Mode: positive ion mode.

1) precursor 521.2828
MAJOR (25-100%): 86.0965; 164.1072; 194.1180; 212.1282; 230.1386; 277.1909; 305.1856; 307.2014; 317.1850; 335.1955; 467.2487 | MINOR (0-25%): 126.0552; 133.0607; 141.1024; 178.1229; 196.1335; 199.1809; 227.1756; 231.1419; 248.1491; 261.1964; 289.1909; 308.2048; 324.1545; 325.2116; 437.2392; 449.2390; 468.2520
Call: Ion C22H41N4O10+, likely [M+H]+ of C22H40N4O10; structure open. Class: Carboxylic acids and derivatives. Retention 0.7 min.
Peaks:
- m/z 86.0965 C5H12N+
- m/z 126.0552 C6H8NO2+
- m/z 133.0607 C4H9N2O3+
- m/z 141.1024 C7H13N2O+
- m/z 164.1072 C10H14NO+
- m/z 178.1229 C11H16NO+
- m/z 194.1180 C11H16NO2+
- m/z 196.1335 C11H18NO2+
- m/z 199.1809 C11H23N2O+
- m/z 212.1282 C11H18NO3+
- m/z 227.1756 C12H23N2O2+
- m/z 230.1386 C11H20NO4+
- m/z 248.1491 C11H22NO5+
- m/z 261.1964 C16H25N2O+
- m/z 277.1909 C16H25N2O2+
- m/z 307.2014 C17H27N2O3+
- m/z 325.2116 C17H29N2O4+
- m/z 467.2487 C22H35N4O7+ (3 H2O lost)

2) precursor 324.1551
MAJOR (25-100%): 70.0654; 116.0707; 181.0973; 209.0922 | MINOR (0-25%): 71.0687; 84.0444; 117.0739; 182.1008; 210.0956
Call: Ion C15H22N3O5+, likely [M+H]+ of C15H21N3O5; structure open. Retention 0.7 min.
Possible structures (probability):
- O=C1CCC(C(=O)N2CCCC2C(=O)N2CCCC2C(=O)O)N1 as [M+H]+ (in silico), p=0.23
- Glu-Pro-Pro, NC(CCC(=O)O)C(=O)N1CCCC1C(=O)N1CCCC1C(=O)O as [M+H-H2O]+, p=0.05
- other, p=0.72
Peaks:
- m/z 70.0654 C4H8N+
- m/z 84.0444 C4H6NO+
- m/z 116.0707 C5H10NO2+
- m/z 181.0973 C9H13N2O2+
- m/z 209.0922 C10H13N2O3+

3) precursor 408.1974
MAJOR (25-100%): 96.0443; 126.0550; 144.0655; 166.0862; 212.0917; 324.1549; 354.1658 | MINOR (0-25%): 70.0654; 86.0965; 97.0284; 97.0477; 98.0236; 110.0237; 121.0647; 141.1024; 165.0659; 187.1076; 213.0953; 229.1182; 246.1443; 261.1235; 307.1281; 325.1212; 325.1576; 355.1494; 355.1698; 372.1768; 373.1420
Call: Ion C16H30N3O9+, likely [M+H]+ of C16H29N3O9; structure open. Retention 0.6 min.
Peaks:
- m/z 70.0654 C4H8N+
- m/z 86.0965 C5H12N+
- m/z 96.0443 C5H6NO+
- m/z 97.0284 C5H5O2+
- m/z 98.0236 C4H4NO2+
- m/z 110.0237 C5H4NO2+
- m/z 121.0647 C8H9O+
- m/z 126.0550 C6H8NO2+
- m/z 141.1024 C7H13N2O+
- m/z 144.0655 C6H10NO3+
- m/z 165.0659 C8H9N2O2+
- m/z 166.0862 C9H12NO2+
- m/z 187.1076 C8H15N2O3+
- m/z 212.0917 C10H14NO4+
- m/z 229.1182 C10H17N2O4+
- m/z 246.1443 C10H20N3O4+
- m/z 261.1235 C14H17N2O3+
- m/z 307.1281 C15H19N2O5+
- m/z 324.1549 C15H22N3O5+ (CH8O4 lost)
- m/z 354.1658 C16H24N3O6+ (3 H2O lost)
- m/z 355.1494 C16H23N2O7+ (2 H2O + NH3 lost)
- m/z 372.1768 C16H26N3O7+ (2 H2O lost)

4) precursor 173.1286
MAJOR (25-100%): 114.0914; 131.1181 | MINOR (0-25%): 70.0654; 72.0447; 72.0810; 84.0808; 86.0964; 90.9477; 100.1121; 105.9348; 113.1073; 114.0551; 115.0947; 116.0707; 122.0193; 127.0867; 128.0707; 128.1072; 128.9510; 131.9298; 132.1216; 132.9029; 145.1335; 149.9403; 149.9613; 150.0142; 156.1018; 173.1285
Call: Formula C8H16N2O2, ion [M+H]+. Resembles N-(4-acetamidobutyl)acetamide (CC(=O)NCCCCNC(C)=O) but not peak for peak; possibly an isomer. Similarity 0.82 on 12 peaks. Retention 0.7 min.
Peaks:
- m/z 70.0654 C4H8N+
- m/z 72.0447 C3H6NO+
- m/z 72.0810 C4H10N+
- m/z 84.0808 C5H10N+ (C3H7NO2 lost)
- m/z 86.0964 C5H12N+ (C3H5NO2 lost)
- m/z 113.1073 C6H13N2+ (C2H4O2 lost)
- m/z 114.0914 C6H12NO+ (C2H5NO lost)
- m/z 116.0707 C5H10NO2+ (C3H7N lost)
- m/z 128.1072 C7H14NO+ (CH3NO lost)
- m/z 131.1181 C6H15N2O+ (C2H2O lost)
- m/z 173.1285 precursor

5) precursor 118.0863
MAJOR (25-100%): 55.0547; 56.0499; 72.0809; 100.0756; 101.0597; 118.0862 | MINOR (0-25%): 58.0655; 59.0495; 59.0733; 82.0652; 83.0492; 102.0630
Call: C5H11NO2, [M+H]+: 5-aminopentanoate or an isomer (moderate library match). NCCCCC(=O)O The isomer 3-Amino-2,2-dimethylpropanoic acid (CC(C)(CN)C(=O)O) fits about as well. Belongs to Carboxylic acids and derivatives. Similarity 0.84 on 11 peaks. Retention 0.6 min.
Peaks:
- m/z 55.0547 C4H7+ (CH5NO2 lost)
- m/z 56.0499 C3H6N+ (C2H6O2 lost)
- m/z 58.0655 C3H8N+ (C2H4O2 lost)
- m/z 59.0495 C3H7O+ (C2H5NO lost)
- m/z 72.0809 C4H10N+ (CH2O2 lost)
- m/z 82.0652 C5H8N+ (2 H2O lost)
- m/z 83.0492 C5H7O+ (H2O + NH3 lost)
- m/z 100.0756 C5H10NO+ (H2O lost)
- m/z 101.0597 C5H9O2+ (NH3 lost)
- m/z 118.0862 precursor

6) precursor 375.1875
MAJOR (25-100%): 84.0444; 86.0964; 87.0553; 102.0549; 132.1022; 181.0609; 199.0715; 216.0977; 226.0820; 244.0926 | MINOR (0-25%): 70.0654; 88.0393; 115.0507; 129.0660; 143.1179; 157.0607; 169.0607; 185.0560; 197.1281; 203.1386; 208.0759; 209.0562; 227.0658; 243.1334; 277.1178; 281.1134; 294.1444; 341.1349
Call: Ion C15H27N4O7+, likely [M+H]+ of C15H26N4O7; structure open. Retention 0.9 min.
Possible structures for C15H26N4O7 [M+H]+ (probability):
- Asn-Glu-Ile, CCC(C)C(NC(=O)C(CCC(=O)O)NC(=O)C(N)CC(N)=O)C(=O)O, p=0.07
- Asn-Glu-Leu, CC(C)CC(NC(=O)C(CCC(=O)O)NC(=O)C(N)CC(N)=O)C(=O)O, p=0.06
- other, p=0.87
Peaks:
- m/z 70.0654 C4H8N+
- m/z 84.0444 C4H6NO+
- m/z 86.0964 C5H12N+
- m/z 87.0553 C3H7N2O+
- m/z 88.0393 C3H6NO2+
- m/z 102.0549 C4H8NO2+
- m/z 115.0507 C4H7N2O2+
- m/z 129.0660 C5H9N2O2+
- m/z 132.1022 C6H14NO2+
- m/z 143.1179 C7H15N2O+
- m/z 157.0607 C6H9N2O3+
- m/z 169.0607 C7H9N2O3+
- m/z 181.0609 C8H9N2O3+
- m/z 185.0560 C7H9N2O4+
- m/z 197.1281 C10H17N2O2+
- m/z 199.0715 C8H11N2O4+
- m/z 203.1386 C9H19N2O3+
- m/z 216.0977 C8H14N3O4+
- m/z 226.0820 C9H12N3O4+
- m/z 227.0658 C9H11N2O5+
- m/z 243.1334 C11H19N2O4+
- m/z 244.0926 C9H14N3O5+
- m/z 277.1178 C14H17N2O4+ (CH10N2O3 lost)
- m/z 281.1134 C13H17N2O5+ (C2H10N2O2 lost)
- m/z 294.1444 C14H20N3O4+ (CH7NO3 lost)

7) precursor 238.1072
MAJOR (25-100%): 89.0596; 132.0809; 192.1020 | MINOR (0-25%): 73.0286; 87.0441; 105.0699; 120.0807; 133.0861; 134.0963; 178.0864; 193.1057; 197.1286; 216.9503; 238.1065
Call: Ion C12H16NO4+, likely [M+H]+ of C12H15NO4; structure open. Class: Carboxylic acids and derivatives. Retention 1.0 min.
Possible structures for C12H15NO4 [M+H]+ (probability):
- 2-[(2-methoxyacetyl)amino]-3-phenylpropanoic acid, COCC(=O)NC(Cc1ccccc1)C(=O)O, p=0.30
- 2-(2-carboxyethylamino)-3-phenylpropanoic acid, O=C(O)CCNC(Cc1ccccc1)C(=O)O (in silico), p=0.03
- other, p=0.67
Peaks:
- m/z 89.0596 C4H9O2+
- m/z 132.0809 C9H10N+
- m/z 192.1020 C11H14NO2+ (CH2O2 lost)
- m/z 238.1065 precursor

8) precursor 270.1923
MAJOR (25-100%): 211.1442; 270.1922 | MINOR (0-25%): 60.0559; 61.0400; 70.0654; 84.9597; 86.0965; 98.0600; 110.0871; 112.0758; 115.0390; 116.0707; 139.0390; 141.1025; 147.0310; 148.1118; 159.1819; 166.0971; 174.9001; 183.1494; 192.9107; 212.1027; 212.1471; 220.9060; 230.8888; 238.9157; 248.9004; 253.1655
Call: Ion C12H24N5O2+, likely [M+H]+ of C12H23N5O2; structure open. Class: Carboxylic acids and derivatives. Retention 0.9 min.
Possible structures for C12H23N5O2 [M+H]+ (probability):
- cyclo(L-Leu-Arg), CC(C)CC1NC(=O)C(CCCNC(=N)N)NC1=O, p=0.36
- CCC(C)C1NC(=O)C(CCCNC(=N)N)NC1=O (in silico), p=0.08
- other, p=0.56
Peaks:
- m/z 70.0654 C4H8N+
- m/z 86.0965 C5H12N+
- m/z 98.0600 C5H8NO+
- m/z 112.0758 C6H10NO+
- m/z 183.1494 C10H19N2O+ (C2H5N3O lost)
- m/z 211.1442 C11H19N2O2+ (CH5N3 lost)
- m/z 253.1655 C12H21N4O2+ (NH3 lost)
- m/z 270.1922 precursor

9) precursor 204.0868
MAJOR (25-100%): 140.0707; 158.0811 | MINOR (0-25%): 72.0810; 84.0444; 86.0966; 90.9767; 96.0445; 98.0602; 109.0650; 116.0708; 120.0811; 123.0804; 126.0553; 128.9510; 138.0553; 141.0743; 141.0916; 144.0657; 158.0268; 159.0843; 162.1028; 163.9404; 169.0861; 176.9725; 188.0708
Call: Ion formula C8H14NO5+; adduct and structure open. Class: Carboxylic acids and derivatives. Retention 1.0 min.
Peaks:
- m/z 72.0810 C4H10N+
- m/z 98.0602 C5H8NO+
- m/z 109.0650 C7H9O+ (CH5NO4 lost)
- m/z 116.0708 C5H10NO2+ (C3H4O3 lost)
- m/z 126.0553 C6H8NO2+ (C2H6O3 lost)
- m/z 138.0553 C7H8NO2+ (CH6O3 lost)
- m/z 140.0707 C7H10NO2+ (CH2O2 + H2O lost)
- m/z 158.0811 C7H12NO3+ (CH2O2 lost)

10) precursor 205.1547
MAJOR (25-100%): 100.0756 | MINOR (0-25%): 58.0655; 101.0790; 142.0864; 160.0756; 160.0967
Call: Ion formula C9H21N2O3+; adduct and structure open. Retention 0.6 min.
Peaks:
- m/z 58.0655 C3H8N+
- m/z 100.0756 C5H10NO+
- m/z 142.0864 C7H12NO2+ (C2H9NO lost)
- m/z 160.0967 C7H14NO3+ (C2H7N lost)

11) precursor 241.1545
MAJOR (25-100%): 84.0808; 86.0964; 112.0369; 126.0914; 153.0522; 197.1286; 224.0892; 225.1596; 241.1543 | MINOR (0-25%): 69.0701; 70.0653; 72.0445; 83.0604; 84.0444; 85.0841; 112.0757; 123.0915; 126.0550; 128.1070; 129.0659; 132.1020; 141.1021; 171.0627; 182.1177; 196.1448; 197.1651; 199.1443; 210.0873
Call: Ion formula C12H21N2O3+; adduct and structure open. Retention 0.6 min.
Peaks:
- m/z 69.0701 C5H9+
- m/z 70.0653 C4H8N+
- m/z 72.0445 C3H6NO+
- m/z 83.0604 C4H7N2+
- m/z 84.0444 C4H6NO+
- m/z 84.0808 C5H10N+
- m/z 86.0964 C5H12N+
- m/z 112.0757 C6H10NO+
- m/z 123.0915 C7H11N2+
- m/z 126.0550 C6H8NO2+
- m/z 126.0914 C7H12NO+
- m/z 128.1070 C7H14NO+
- m/z 129.0659 C5H9N2O2+
- m/z 132.1020 C6H14NO2+
- m/z 141.1021 C7H13N2O+
- m/z 182.1177 C10H16NO2+ (C2H5NO lost)
- m/z 197.1286 C10H17N2O2+ (C2H4O lost)
- m/z 197.1651 C11H21N2O+ (CO2 lost)
- m/z 199.1443 C10H19N2O2+ (C2H2O lost)
- m/z 241.1543 precursor

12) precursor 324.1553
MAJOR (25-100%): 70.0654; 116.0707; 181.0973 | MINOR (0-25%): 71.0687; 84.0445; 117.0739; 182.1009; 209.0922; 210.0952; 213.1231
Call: Ion C15H22N3O5+, likely [M+H]+ of C15H21N3O5; structure open. Retention 1.1 min.
Possible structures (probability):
- O=C1CCC(C(=O)N2CCCC2C(=O)N2CCCC2C(=O)O)N1 as [M+H]+ (in silico), p=0.23
- Glu-Pro-Pro, NC(CCC(=O)O)C(=O)N1CCCC1C(=O)N1CCCC1C(=O)O as [M+H-H2O]+, p=0.05
- other, p=0.72
Peaks:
- m/z 70.0654 C4H8N+
- m/z 84.0445 C4H6NO+
- m/z 116.0707 C5H10NO2+
- m/z 181.0973 C9H13N2O2+
- m/z 209.0922 C10H13N2O3+

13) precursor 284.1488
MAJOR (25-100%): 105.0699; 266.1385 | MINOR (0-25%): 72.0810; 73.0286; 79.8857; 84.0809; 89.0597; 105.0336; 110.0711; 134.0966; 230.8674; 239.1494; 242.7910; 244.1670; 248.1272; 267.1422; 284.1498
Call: Ion C14H22NO5+, likely [M+H]+ of C14H21NO5; structure open. Retention 0.9 min.
Possible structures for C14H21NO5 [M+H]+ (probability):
- 3,4,5,6-tetrahydroxy-2-(2-phenylethylamino)hexanal, O=CC(NCCc1ccccc1)C(O)C(O)C(O)CO, p=0.14
- OCC1OC(O)(CNCCc2ccccc2)C(O)C1O (in silico), p=0.05
- OC1COC(O)(CNCCc2ccccc2)C(O)C1O (in silico), p=0.05
- OCC1(O)OC(CNCCc2ccccc2)C(O)C1O, p=0.03
- other, p=0.73
Peaks:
- m/z 72.0810 C4H10N+
- m/z 73.0286 C3H5O2+
- m/z 84.0809 C5H10N+
- m/z 89.0597 C4H9O2+
- m/z 105.0336 C7H5O+
- m/z 105.0699 C8H9+
- m/z 134.0966 C9H12N+
- m/z 266.1385 C14H20NO4+ (H2O lost)
- m/z 284.1498 precursor

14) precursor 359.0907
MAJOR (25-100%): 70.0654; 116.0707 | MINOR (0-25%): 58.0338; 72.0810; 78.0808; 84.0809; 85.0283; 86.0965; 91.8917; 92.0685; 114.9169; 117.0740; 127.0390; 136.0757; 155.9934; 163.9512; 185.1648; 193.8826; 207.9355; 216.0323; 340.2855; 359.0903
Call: Ion C14H19N2O7S+, likely [M+H]+ of C14H18N2O7S; structure open. Retention 0.9 min.
Possible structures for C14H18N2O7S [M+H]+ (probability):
- NC(Cc1ccc(OS(=O)(=O)O)cc1)C(=O)N1CCCC1C(=O)O (in silico), p=0.21
- other, p=0.79
Peaks:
- m/z 70.0654 C4H8N+
- m/z 86.0965 C5H12N+
- m/z 116.0707 C5H10NO2+
- m/z 136.0757 C8H10NO+
- m/z 216.0323 C8H10NO4S+
- m/z 359.0903 precursor

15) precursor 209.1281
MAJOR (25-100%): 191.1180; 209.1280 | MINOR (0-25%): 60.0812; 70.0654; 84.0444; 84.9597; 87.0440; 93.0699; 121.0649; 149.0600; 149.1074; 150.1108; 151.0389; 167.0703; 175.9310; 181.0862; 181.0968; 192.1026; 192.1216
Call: Ion formula C11H17N2O2+; adduct and structure open. Retention 0.7 min.
Peaks:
- m/z 70.0654 C4H8N+
- m/z 84.0444 C4H6NO+
- m/z 87.0440 C4H7O2+
- m/z 93.0699 C7H9+
- m/z 121.0649 C8H9O+ (C3H8N2O lost)
- m/z 149.0600 C9H9O2+ (C2H8N2 lost)
- m/z 149.1074 C9H13N2+ (C2H4O2 lost)
- m/z 181.0968 C9H13N2O2+ (C2H4 lost)
- m/z 191.1180 C11H15N2O+ (H2O lost)
- m/z 192.1026 C11H14NO2+ (NH3 lost)
- m/z 209.1280 precursor

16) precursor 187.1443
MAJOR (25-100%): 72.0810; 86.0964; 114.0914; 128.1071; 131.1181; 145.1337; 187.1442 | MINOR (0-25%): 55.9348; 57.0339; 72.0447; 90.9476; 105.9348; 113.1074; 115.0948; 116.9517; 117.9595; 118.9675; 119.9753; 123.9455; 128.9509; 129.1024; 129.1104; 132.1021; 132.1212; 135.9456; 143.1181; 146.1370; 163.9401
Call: Ion formula C9H19N2O2+; adduct and structure open. Class: Carboxylic acids and derivatives. May be an in-source fragment. Retention 0.7 min.
Peaks:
- m/z 72.0447 C3H6NO+
- m/z 72.0810 C4H10N+
- m/z 86.0964 C5H12N+
- m/z 113.1074 C6H13N2+ (C3H6O2 lost)
- m/z 114.0914 C6H12NO+ (C3H7NO lost)
- m/z 128.1071 C7H14NO+ (C2H5NO lost)
- m/z 129.1024 C6H13N2O+ (C3H6O lost)
- m/z 131.1181 C6H15N2O+ (C3H4O lost)
- m/z 132.1021 C6H14NO2+ (C3H5N lost)
- m/z 143.1181 C7H15N2O+ (C2H4O lost)
- m/z 145.1337 C7H17N2O+ (C2H2O lost)
- m/z 187.1442 precursor

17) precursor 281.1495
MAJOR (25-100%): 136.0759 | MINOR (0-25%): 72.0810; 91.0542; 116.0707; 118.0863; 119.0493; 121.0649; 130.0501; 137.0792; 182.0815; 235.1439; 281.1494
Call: Level 2: Tyrosyl-Valine | C14H20N2O4 | [M+H]+ | C(C)(C)C(NC(=O)C(N)Cc1ccc(O)cc1)C(=O)O. Belongs to Organic acids and derivatives > Carboxylic acids and derivatives. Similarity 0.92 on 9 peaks. Retention 0.6 min.
Peaks:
- m/z 72.0810 C4H10N+ valine immonium
- m/z 91.0542 C7H7+ benzyl/tropylium
- m/z 116.0707 C5H10NO2+ from *NC(C(=O)O)C(C)C
- m/z 118.0863 C5H12NO2+ from *NC(C(=O)O)C(C)C
- m/z 119.0493 C8H7O+
- m/z 121.0649 C8H9O+
- m/z 136.0759 C8H10NO+ tyrosine immonium
- m/z 182.0815 C9H12NO3+ (C5H9NO lost)
- m/z 235.1439 C13H19N2O2+ (CH2O2 lost)
- m/z 281.1494 precursor

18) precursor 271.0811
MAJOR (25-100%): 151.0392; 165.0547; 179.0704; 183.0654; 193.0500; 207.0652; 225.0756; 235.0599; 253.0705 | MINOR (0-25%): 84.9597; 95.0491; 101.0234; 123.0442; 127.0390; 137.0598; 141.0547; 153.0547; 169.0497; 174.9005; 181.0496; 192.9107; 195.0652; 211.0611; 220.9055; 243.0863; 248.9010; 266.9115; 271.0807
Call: Ion C12H15O7+, likely [M+H]+ of C12H14O7; structure open. Retention 0.9 min.
Peaks:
- m/z 95.0491 C6H7O+
- m/z 101.0234 C4H5O3+
- m/z 123.0442 C7H7O2+
- m/z 127.0390 C6H7O3+
- m/z 137.0598 C8H9O2+
- m/z 141.0547 C7H9O3+
- m/z 151.0392 C8H7O3+
- m/z 153.0547 C8H9O3+
- m/z 165.0547 C9H9O3+
- m/z 169.0497 C8H9O4+
- m/z 179.0704 C10H11O3+ (C2H4O4 lost)
- m/z 181.0496 C9H9O4+ (C3H6O3 lost)
- m/z 183.0654 C9H11O4+ (C3H4O3 lost)
- m/z 193.0500 C10H9O4+ (C2H6O3 lost)
- m/z 195.0652 C10H11O4+ (C2H4O3 lost)
- m/z 207.0652 C11H11O4+ (CH2O2 + H2O lost)
- m/z 211.0611 C10H11O5+ (C2H4O2 lost)
- m/z 225.0756 C11H13O5+ (CH2O2 lost)
- m/z 235.0599 C12H11O5+ (2 H2O lost)
- m/z 243.0863 C11H15O6+ (CO lost)
- m/z 253.0705 C12H13O6+ (H2O lost)
- m/z 271.0807 precursor

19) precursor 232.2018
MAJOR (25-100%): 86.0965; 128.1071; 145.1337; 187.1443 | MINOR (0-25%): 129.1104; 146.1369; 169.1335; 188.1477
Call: Ion C11H26N3O2+, likely [M+NH4]+ of C11H22N2O2; structure open. Class: Carboxylic acids and derivatives. Retention 0.8 min.
Peaks:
- m/z 86.0965 C5H12N+
- m/z 128.1071 C7H14NO+
- m/z 145.1337 C7H17N2O+ (C4H9NO lost)
- m/z 169.1335 C9H17N2O+ (C2H9NO lost)
- m/z 187.1443 C9H19N2O2+ (C2H7N lost)

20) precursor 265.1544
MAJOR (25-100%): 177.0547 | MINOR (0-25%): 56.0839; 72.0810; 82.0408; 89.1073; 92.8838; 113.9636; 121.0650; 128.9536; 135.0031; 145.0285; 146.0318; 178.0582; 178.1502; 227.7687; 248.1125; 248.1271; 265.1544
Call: [M+H]+ of C14H20N2O3: Feruloylputrescine, COc1cc(C=CC(=O)NCCCCN)ccc1O, or an isomer much like it. Class: Cinnamic acids and derivatives. Retention 1.2 min.
Possible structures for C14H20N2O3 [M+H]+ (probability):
- Feruloylputrescine, COc1cc(C=CC(=O)NCCCCN)ccc1O, p=0.48
- other, p=0.52
Peaks:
- m/z 72.0810 C4H10N+
- m/z 89.1073 C4H13N2+
- m/z 121.0650 C8H9O+
- m/z 145.0285 C9H5O2+
- m/z 177.0547 C10H9O3+ (C4H12N2 lost)
- m/z 265.1544 precursor

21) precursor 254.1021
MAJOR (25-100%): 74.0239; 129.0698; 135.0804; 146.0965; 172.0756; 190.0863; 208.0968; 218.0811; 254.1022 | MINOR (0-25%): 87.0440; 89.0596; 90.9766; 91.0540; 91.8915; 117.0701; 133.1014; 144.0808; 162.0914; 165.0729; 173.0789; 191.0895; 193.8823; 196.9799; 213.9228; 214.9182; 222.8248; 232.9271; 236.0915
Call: Ion C12H16NO5+, likely [M+H]+ of C12H15NO5; structure open. Retention 1.2 min.
Possible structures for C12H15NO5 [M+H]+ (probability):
- 4-amino-2-benzyl-2-hydroxypentanedioic acid, NC(CC(O)(Cc1ccccc1)C(=O)O)C(=O)O, p=0.19
- other, p=0.81
Peaks:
- m/z 74.0239 C2H4NO2+
- m/z 87.0440 C4H7O2+
- m/z 89.0596 C4H9O2+
- m/z 91.0540 C7H7+
- m/z 117.0701 C9H9+
- m/z 129.0698 C10H9+
- m/z 133.1014 C10H13+
- m/z 135.0804 C9H11O+
- m/z 144.0808 C10H10N+
- m/z 146.0965 C10H12N+
- m/z 162.0914 C10H12NO+ (C2H4O4 lost)
- m/z 172.0756 C11H10NO+ (CH6O4 lost)
- m/z 190.0863 C11H12NO2+ (CH2O2 + H2O lost)
- m/z 208.0968 C11H14NO3+ (CH2O2 lost)
- m/z 218.0811 C12H12NO3+ (2 H2O lost)
- m/z 236.0915 C12H14NO4+ (H2O lost)
- m/z 254.1022 precursor

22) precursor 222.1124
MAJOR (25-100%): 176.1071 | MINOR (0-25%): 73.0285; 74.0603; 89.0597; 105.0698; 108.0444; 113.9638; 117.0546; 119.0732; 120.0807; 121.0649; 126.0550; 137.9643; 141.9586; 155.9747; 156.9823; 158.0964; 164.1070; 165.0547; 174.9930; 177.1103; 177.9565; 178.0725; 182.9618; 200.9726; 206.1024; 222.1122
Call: Ion C12H16NO3+, likely [M+H]+ of C12H15NO3; structure open. Retention 0.7 min.
Possible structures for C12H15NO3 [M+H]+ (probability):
- 2-(2-oxopropylamino)-3-phenylpropanoic acid, CC(=O)CNC(Cc1ccccc1)C(=O)O, p=0.15
- other, p=0.85
Peaks:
- m/z 120.0807 C8H10N+
- m/z 121.0649 C8H9O+
- m/z 158.0964 C11H12N+ (CH2O2 + H2O lost)
- m/z 165.0547 C9H9O3+ (C3H7N lost)
- m/z 176.1071 C11H14NO+ (CH2O2 lost)
- m/z 222.1122 precursor

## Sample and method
Sample origin: Homo sapiens
Mass spectrometer: Q Exactive
Study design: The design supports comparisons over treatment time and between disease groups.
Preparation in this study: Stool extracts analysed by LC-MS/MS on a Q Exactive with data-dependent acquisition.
Material: feces
Time: week 0
Clinical group: inflammatory bowel disease
Title: Untargeted Metabolomics Samples UCSD
Accession: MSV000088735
